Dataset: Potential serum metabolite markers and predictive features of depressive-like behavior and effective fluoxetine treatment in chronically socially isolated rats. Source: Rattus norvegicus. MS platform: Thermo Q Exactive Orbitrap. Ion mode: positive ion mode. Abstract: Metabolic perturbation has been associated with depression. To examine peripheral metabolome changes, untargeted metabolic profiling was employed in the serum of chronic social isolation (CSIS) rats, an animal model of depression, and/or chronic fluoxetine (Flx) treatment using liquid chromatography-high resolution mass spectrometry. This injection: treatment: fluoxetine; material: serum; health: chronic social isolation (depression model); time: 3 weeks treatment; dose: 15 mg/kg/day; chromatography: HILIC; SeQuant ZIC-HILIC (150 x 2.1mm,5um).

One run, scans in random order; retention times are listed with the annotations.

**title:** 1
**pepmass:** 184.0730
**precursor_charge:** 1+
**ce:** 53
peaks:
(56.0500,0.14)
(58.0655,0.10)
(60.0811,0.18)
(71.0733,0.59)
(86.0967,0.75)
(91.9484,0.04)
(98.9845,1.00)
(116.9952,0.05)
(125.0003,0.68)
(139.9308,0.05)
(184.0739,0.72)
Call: The ion is C5H15NO4P+. (p = 1.00). Retention 13.9 min.
Peaks:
m/z 184.0739 C5H15NO4P+ precursor
m/z 125.0003 C2H6O4P+ (C3H9N lost)
m/z 98.9845 H4O4P+ (C5H11N lost)
m/z 86.0967 C5H12N+ (H3PO4 lost)
m/z 60.0811 C3H10N+ (C2H5O4P lost)
m/z 58.0655 C3H8N+ (C2H7O4P lost)
m/z 56.0500 C3H6N+ (C2H9O4P lost)

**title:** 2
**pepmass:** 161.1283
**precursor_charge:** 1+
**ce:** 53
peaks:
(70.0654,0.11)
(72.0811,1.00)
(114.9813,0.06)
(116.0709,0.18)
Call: The ion is C7H17N2O2+. (p = 1.00). Retention 14.2 min.
Peaks:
m/z 116.0709 C5H10NO2+ (C2H7N lost)
m/z 72.0811 C4H10N+ (C3H7NO2 lost)
m/z 70.0654 C4H8N+ (C3H9NO2 lost)

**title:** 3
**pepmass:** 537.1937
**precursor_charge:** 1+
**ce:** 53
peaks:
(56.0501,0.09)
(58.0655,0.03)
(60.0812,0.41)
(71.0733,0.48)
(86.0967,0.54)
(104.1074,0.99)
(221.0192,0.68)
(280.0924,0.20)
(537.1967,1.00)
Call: The ion is C16H40N2NaO12P2+. (p = 0.97). Retention 13.9 min.
Chance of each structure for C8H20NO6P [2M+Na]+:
Glycero-3-phosphocholine, C[N+](C)(C)CCOP(=O)([O-])OCC(O)CO: 30%
none of these: 70%
Peaks:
m/z 537.1967 C16H40N2NaO12P2+ precursor
m/z 280.0924 C8H20NNaO6P+
m/z 104.1074 C5H14NO+
m/z 86.0967 C5H12N+
m/z 60.0812 C3H10N+
m/z 56.0501 C3H6N+

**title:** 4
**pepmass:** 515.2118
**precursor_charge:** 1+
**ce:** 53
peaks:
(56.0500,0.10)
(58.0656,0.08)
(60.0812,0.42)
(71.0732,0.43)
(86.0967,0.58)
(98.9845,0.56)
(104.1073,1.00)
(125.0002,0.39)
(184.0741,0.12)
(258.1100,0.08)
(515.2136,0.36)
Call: The ion is C16H41N2O12P2+. (p = 0.97). Retention 13.9 min.
Chance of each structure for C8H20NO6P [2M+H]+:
Glycero-3-phosphocholine, C[N+](C)(C)CCOP(=O)([O-])OCC(O)CO: 30%
none of these: 70%
Peaks:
m/z 515.2136 C16H41N2O12P2+ precursor
m/z 184.0741 C5H15NO4P+
m/z 125.0002 C2H6O4P+
m/z 104.1073 C5H14NO+
m/z 98.9845 H4O4P+
m/z 86.0967 C5H12N+
m/z 60.0812 C3H10N+
m/z 58.0656 C3H8N+
m/z 56.0500 C3H6N+

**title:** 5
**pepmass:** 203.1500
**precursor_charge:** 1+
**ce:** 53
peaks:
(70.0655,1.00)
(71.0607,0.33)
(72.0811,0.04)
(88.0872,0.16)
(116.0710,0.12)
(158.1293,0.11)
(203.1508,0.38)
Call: C8H18N4O2, seen as [M+H]+; assigned to Symmetric dimethylarginine, CN=C(NC)NCCCC(N)C(=O)O. Class: Carboxylic acids and derivatives. (p = 0.92). Retention 14.9 min.
Chance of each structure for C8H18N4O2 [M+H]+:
Symmetric dimethylarginine, CN=C(NC)NCCCC(N)C(=O)O: 92%
none of these: 8%
Peaks:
m/z 203.1508 C8H19N4O2+ precursor
m/z 158.1293 C7H16N3O+ (CH3NO lost)
m/z 116.0710 C5H10NO2+ (C3H9N3 lost)
m/z 88.0872 C3H10N3+ (C5H9NO2 lost)
m/z 71.0607 C3H7N2+ (C5H12N2O2 lost)
m/z 70.0655 C4H8N+ (C4H11N3O2 lost)

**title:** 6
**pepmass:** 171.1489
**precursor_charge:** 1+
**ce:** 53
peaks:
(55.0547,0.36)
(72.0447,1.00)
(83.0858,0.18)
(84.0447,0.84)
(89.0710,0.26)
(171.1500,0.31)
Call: C9H19N2O+; most likely C9H18N2O as [M+H]+. No structure assigned. Class: Organic carbonic acids and derivatives. (p = 0.87). Retention 13.1 min.
Chance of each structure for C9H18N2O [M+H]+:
3-Cyclohexyl-1,1-dimethylurea, CN(C)C(=O)NC1CCCCC1: 25%
none of these: 75%
Peaks:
m/z 171.1500 C9H19N2O+ precursor
m/z 89.0710 C3H9N2O+ (C6H10 lost)
m/z 84.0447 C4H6NO+ (C5H13N lost)
m/z 83.0858 C6H11+ (C3H8N2O lost)
m/z 72.0447 C3H6NO+ (C6H13N lost)
m/z 55.0547 C4H7+ (C5H12N2O lost)

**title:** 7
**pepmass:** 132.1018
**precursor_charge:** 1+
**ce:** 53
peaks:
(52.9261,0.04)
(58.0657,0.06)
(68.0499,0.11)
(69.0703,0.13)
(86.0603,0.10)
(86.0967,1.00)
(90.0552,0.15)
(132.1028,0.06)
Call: The ion is C6H14NO2+. Class: Carboxylic acids and derivatives. (p = 1.00). Retention 13.6 min.
Peaks:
m/z 132.1028 C6H14NO2+ precursor
m/z 90.0552 C3H8NO2+ (C3H6 lost)
m/z 86.0967 C5H12N+ (CH2O2 lost)
m/z 86.0603 C4H8NO+ (C2H6O lost)
m/z 69.0703 C5H9+ (CH5NO2 lost)
m/z 68.0499 C4H6N+ (C2H8O2 lost)
m/z 58.0657 C3H8N+ (C3H6O2 lost)

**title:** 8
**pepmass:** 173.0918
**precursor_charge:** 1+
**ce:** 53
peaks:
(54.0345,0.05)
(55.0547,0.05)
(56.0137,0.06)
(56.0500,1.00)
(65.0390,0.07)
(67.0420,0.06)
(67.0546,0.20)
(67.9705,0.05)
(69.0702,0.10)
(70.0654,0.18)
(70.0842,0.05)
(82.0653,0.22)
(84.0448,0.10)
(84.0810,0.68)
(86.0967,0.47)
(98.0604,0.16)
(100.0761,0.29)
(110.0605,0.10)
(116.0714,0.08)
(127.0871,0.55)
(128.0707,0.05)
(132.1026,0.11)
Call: The ion is C7H13N2O3+. Class: Carboxylic acids and derivatives. (p = 1.00). Retention 12.2 min.
Peaks:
m/z 128.0707 C6H10NO2+ (CH3NO lost)
m/z 127.0871 C6H11N2O+ (CH2O2 lost)
m/z 116.0714 C5H10NO2+ (C2H3NO lost)
m/z 110.0605 C6H8NO+ (CH5NO2 lost)
m/z 100.0761 C5H10NO+ (C2H3NO2 lost)
m/z 98.0604 C5H8NO+ (C2H5NO2 lost)
m/z 86.0967 C5H12N+ (C2HNO3 lost)
m/z 84.0810 C5H10N+ (C2H3NO3 lost)
m/z 84.0448 C4H6NO+ (C3H7NO2 lost)
m/z 82.0653 C5H8N+ (C2H5NO3 lost)
m/z 70.0654 C4H8N+ (C3H5NO3 lost)
m/z 69.0702 C5H9+ (C2H4N2O3 lost)
m/z 67.0546 C5H7+ (C2H6N2O3 lost)
m/z 65.0390 C5H5+ (C2H8N2O3 lost)
m/z 56.0500 C3H6N+ (C4H7NO3 lost)
m/z 56.0137 C2H2NO+ (C5H11NO2 lost)
m/z 55.0547 C4H7+ (C3H6N2O3 lost)
m/z 54.0345 C3H4N+ (C4H9NO3 lost)

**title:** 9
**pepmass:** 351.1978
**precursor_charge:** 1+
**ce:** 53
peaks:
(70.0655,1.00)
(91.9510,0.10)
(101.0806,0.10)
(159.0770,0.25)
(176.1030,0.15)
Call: The ion is C12H27N6O6+. Class: Carboxylic acids and derivatives. (p = 0.97). Retention 12.8 min.
Chance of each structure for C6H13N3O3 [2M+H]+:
Citrulline, NC(=O)NCCCC(N)C(=O)O: 30%
none of these: 70%
Peaks:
m/z 176.1030 C6H14N3O3+ (C6H13N3O3 lost)
m/z 159.0770 C6H11N2O3+ (C6H16N4O3 lost)
m/z 70.0655 C4H8N+

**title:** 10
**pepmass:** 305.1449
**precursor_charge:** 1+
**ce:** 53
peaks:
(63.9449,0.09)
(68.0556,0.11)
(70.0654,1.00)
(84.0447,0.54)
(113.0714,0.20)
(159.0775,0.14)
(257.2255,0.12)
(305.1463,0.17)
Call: C11H21N4O6+; most likely C11H20N4O6 as [M+H]+. No structure assigned. (p = 0.96). Retention 13.1 min.
Chance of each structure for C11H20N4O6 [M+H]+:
gamma-glutamylcitrulline, NC(=O)NCCCC(NC(=O)CCC(N)C(=O)O)C(=O)O: 45%
NC(=O)NCCCC(N)C(=O)NC(CCC(=O)O)C(=O)O (in silico): 7%
none of these: 48%
Peaks:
m/z 305.1463 C11H21N4O6+ precursor
m/z 159.0775 C6H11N2O3+ (C5H10N2O3 lost)
m/z 113.0714 C5H9N2O+ (C6H12N2O5 lost)
m/z 84.0447 C4H6NO+
m/z 70.0654 C4H8N+

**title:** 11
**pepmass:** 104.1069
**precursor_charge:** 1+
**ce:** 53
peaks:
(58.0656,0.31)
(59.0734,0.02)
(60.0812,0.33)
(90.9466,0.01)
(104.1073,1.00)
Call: C5H14NO, seen as [M]+; assigned to Choline, C[N+](C)(C)CCO. Class: Organonitrogen compounds. (p = 0.92). Retention 14.5 min.
Chance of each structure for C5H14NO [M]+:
Choline, C[N+](C)(C)CCO: 92%
none of these: 8%
Peaks:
m/z 104.1073 C5H14NO+ precursor
m/z 60.0812 C3H10N+ protonated trimethylamine
m/z 58.0656 C3H8N+ dimethyliminium

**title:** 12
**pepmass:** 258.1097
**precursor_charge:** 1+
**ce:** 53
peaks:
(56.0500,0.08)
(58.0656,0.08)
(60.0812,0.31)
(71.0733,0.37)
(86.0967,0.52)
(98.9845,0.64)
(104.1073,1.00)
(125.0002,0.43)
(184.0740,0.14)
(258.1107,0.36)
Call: C8H21NO6P, seen as [M]+. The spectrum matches Glycero-3-phosphocholine, C[N+](C)(C)CCOP(=O)(O)OCC(O)CO (MSI level 2). Retention 14.1 min.
Peaks:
m/z 258.1107 C8H21NO6P+ precursor
m/z 184.0740 C5H15NO4P+ (C3H6O2 lost)
m/z 125.0002 C2H6O4P+ (C6H15NO2 lost)
m/z 104.1073 C5H14NO+ (C3H7O5P lost)
m/z 98.9845 H4O4P+ (C8H17NO2 lost)
m/z 86.0967 C5H12N+ (C3H9O6P lost)
m/z 60.0812 C3H10N+ (C5H11O6P lost)
m/z 58.0656 C3H8N+
m/z 56.0500 C3H6N+

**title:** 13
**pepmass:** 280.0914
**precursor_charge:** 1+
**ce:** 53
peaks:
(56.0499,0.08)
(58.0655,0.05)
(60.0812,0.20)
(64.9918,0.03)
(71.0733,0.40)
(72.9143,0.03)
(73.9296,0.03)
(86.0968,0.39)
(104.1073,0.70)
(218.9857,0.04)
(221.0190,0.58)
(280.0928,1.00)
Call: C8H20NO6P, seen as [M+Na]+. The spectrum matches Glycero-3-phosphocholine, C[N+](C)(C)CCOP(=O)([O-])OCC(O)CO (MSI level 2). Retention 14.2 min.
Peaks:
m/z 280.0928 C8H20NNaO6P+ precursor
m/z 221.0190 C5H11NaO6P+ (C3H9N lost)
m/z 104.1073 C5H14NO+ choline
m/z 86.0968 C5H12N+ (C3H8NaO6P lost)
m/z 60.0812 C3H10N+ protonated trimethylamine
m/z 58.0655 C3H8N+ dimethyliminium

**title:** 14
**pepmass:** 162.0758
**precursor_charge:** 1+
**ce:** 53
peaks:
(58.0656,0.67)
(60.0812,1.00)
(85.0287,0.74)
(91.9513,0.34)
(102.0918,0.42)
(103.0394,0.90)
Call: The ion is C6H12NO4+. (p = 1.00). Retention 14.7 min.
Chance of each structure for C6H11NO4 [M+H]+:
3-aminoadipic acid, NC(CCC(=O)O)CC(=O)O: 5%
Aminoadipate, NC(CCCC(=O)O)C(=O)O: 4%
6-amino-4-hydroxy-6-oxohexanoic acid, NC(=O)CC(O)CCC(=O)O: 4%
none of these: 87%
Peaks:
m/z 103.0394 C4H7O3+ (C2H5NO lost)
m/z 85.0287 C4H5O2+ (C2H7NO2 lost)
m/z 60.0812 C3H10N+ (C3H2O4 lost)
m/z 58.0656 C3H8N+ (C3H4O4 lost)

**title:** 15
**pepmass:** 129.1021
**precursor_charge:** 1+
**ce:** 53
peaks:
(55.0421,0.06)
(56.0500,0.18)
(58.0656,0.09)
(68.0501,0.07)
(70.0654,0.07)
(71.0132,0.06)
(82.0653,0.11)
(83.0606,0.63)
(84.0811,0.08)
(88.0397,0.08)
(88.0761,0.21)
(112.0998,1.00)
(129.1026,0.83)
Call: C6H13N2O+; most likely C6H12N2O as [M+H]+. No structure assigned. (p = 0.89). Retention 12.6 min.
Chance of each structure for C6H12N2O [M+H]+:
1-oxido-4-aza-1-azoniabicyclo[2.2.2]octane, [O-][N+]12CCN(CC1)CC2: 33%
none of these: 67%
Peaks:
m/z 129.1026 C6H13N2O+ precursor
m/z 88.0761 C4H10NO+ (C2H3N lost)
m/z 84.0811 C5H10N+ (CH3NO lost)
m/z 83.0606 C4H7N2+ (C2H6O lost)
m/z 82.0653 C5H8N+ (CH5NO lost)
m/z 70.0654 C4H8N+ (C2H5NO lost)
m/z 68.0501 C4H6N+ (C2H7NO lost)
m/z 58.0656 C3H8N+ (C3H5NO lost)
m/z 56.0500 C3H6N+ (C3H7NO lost)

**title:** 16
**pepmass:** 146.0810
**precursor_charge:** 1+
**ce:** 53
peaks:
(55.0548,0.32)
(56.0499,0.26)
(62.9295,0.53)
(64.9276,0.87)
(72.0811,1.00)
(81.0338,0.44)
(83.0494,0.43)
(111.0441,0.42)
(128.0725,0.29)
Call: The ion is C6H12NO3+. (p = 0.97). Retention 12.9 min.
Chance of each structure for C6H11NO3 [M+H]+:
6-aminocyclohex-4-ene-1,2,3-triol, NC1C=CC(O)C(O)C1O: 10%
4-amino-6,8-dioxabicyclo[3.2.1]octan-2-ol, NC1CC(O)C2COC1O2: 3%
2-(aminomethyl)-3,4-dihydro-2H-pyran-3,4-diol, NCC1OC=CC(O)C1O: 3%
none of these: 84%
Peaks:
m/z 111.0441 C6H7O2+ (H2O + NH3 lost)
m/z 83.0494 C5H7O+ (CH5NO2 lost)
m/z 81.0338 C5H5O+ (CH7NO2 lost)
m/z 72.0811 C4H10N+ (C2H2O3 lost)
m/z 56.0499 C3H6N+ (C3H6O3 lost)
m/z 55.0548 C4H7+ (C2H5NO3 lost)

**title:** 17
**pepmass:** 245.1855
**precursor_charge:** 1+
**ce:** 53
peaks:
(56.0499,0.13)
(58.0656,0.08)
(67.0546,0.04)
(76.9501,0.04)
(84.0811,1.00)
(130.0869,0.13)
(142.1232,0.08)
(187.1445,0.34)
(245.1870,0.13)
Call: The ion is C12H25N2O3+. (p = 0.98). Retention 13.8 min.
Peaks:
m/z 245.1870 C12H25N2O3+ precursor
m/z 187.1445 C9H19N2O2+ (C3H6O lost)
m/z 142.1232 C8H16NO+ (C4H9NO2 lost)
m/z 130.0869 C6H12NO2+ (C6H13NO lost)
m/z 84.0811 C5H10N+ (C7H15NO3 lost)
m/z 67.0546 C5H7+ (C7H18N2O3 lost)
m/z 58.0656 C3H8N+ (C9H17NO3 lost)
m/z 56.0499 C3H6N+ (C9H19NO3 lost)

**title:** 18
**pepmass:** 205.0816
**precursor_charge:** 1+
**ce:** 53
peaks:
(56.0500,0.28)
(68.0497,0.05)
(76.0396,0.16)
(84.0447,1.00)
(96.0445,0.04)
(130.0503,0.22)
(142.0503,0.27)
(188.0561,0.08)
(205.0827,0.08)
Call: Neutral formula C7H12N2O5 ([M+H]+); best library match Glutamylglycine, SMILES NC(CCC(=O)NCC(=O)O)C(=O)O. Retention 12.6 min.
Peaks:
m/z 205.0827 C7H13N2O5+ precursor
m/z 188.0561 C7H10NO5+ (NH3 lost)
m/z 142.0503 C6H8NO3+ (CH5NO2 lost)
m/z 130.0503 C5H8NO3+ (C2H5NO2 lost)
m/z 96.0445 C5H6NO+ (C2H7NO4 lost)
m/z 84.0447 C4H6NO+ (C3H7NO4 lost)
m/z 76.0396 C2H6NO2+ (C5H7NO3 lost)
m/z 68.0497 C4H6N+ (C3H7NO5 lost)
m/z 56.0500 C3H6N+ (C4H7NO5 lost)

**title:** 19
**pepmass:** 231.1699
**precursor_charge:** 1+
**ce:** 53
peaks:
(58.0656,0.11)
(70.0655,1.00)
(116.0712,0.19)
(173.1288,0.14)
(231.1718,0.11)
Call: The ion is C11H23N2O3+. (p = 0.98). Retention 14.1 min.
Peaks:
m/z 231.1718 C11H23N2O3+ precursor
m/z 173.1288 C8H17N2O2+ (C3H6O lost)
m/z 116.0712 C5H10NO2+ (C6H13NO lost)
m/z 70.0655 C4H8N+ (C7H15NO3 lost)
m/z 58.0656 C3H8N+ (C8H15NO3 lost)
